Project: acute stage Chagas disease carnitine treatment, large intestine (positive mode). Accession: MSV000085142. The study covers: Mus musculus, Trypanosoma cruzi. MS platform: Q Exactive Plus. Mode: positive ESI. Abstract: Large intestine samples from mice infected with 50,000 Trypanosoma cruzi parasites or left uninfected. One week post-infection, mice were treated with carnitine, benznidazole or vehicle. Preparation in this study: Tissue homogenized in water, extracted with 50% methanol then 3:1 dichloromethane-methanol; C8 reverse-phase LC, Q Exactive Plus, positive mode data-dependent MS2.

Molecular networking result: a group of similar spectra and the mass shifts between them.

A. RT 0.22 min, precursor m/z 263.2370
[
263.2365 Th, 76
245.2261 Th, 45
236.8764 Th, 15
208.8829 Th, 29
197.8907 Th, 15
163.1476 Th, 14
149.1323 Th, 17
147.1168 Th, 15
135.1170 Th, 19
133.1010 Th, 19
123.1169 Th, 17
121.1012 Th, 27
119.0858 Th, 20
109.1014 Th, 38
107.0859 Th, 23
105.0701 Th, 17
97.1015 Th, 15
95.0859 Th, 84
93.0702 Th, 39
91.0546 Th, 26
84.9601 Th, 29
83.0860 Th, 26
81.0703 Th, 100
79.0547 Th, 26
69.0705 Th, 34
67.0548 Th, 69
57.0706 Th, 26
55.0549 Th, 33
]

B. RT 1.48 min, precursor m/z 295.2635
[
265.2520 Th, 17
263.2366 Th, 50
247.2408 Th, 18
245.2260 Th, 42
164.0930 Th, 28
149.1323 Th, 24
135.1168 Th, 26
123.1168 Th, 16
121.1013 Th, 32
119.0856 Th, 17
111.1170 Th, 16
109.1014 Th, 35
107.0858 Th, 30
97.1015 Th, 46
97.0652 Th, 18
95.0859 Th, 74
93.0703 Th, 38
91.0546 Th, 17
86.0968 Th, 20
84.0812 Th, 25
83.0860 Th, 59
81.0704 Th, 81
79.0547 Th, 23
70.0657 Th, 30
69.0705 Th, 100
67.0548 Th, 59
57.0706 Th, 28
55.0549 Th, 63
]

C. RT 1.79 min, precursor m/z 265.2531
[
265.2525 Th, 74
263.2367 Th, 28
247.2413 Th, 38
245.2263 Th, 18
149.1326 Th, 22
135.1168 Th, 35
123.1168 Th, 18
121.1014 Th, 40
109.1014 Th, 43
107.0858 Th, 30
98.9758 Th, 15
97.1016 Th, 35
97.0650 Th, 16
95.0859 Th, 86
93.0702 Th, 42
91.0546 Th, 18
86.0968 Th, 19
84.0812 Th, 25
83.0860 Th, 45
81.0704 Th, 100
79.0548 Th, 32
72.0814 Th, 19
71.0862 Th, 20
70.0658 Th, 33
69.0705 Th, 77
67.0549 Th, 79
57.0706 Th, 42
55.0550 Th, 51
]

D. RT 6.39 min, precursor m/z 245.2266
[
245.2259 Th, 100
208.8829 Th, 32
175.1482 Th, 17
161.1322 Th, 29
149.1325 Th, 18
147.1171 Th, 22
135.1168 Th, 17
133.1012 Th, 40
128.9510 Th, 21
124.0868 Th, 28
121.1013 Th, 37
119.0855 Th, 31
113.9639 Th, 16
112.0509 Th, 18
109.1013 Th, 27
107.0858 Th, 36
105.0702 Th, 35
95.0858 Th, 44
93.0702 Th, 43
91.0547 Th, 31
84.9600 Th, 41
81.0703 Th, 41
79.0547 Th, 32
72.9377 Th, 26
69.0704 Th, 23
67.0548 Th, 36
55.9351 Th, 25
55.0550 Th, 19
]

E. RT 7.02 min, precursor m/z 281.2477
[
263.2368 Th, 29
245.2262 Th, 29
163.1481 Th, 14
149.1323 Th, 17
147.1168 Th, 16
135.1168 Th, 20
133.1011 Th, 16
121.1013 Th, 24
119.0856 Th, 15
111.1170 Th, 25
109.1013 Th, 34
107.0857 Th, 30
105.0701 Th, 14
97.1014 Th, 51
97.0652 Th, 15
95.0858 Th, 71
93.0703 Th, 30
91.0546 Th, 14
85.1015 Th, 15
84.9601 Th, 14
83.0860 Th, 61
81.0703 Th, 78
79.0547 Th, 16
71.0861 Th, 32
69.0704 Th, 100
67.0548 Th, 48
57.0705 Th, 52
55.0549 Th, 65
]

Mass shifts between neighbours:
B vs E: delta m/z 14.0158, +CH2
E vs A: delta m/z 18.0107, +H2O
B vs C: delta m/z 30.0105, +CH2O
A vs D: delta m/z 18.0104, +H2O

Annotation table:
E: Fragments: 95.0858 C7H11+, 83.0860 C6H11+, 81.0703 C6H9+, 69.0704 C5H9+, 57.0705 C4H9+, 55.0549 C4H7+. Lipid FA 18:2 (C18H32O2, [M+H]+), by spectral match. The chain is known only by its carbons and double bonds.
B: C19H36O3, seen as [M+H-H2O]+: FA 18:1;O methyl ester.
A: Assigned ions: 245.2261 C18H29+, 95.0859 C7H11+, 81.0703 C6H9+, 67.0548 C5H7+. Composition C18H31O+; not identified further.
C: C18H34O2, seen as [M+H-H2O]+: FA 18:1. Double-bond position and branching are not determined.
D: Level 4: C18H29+.
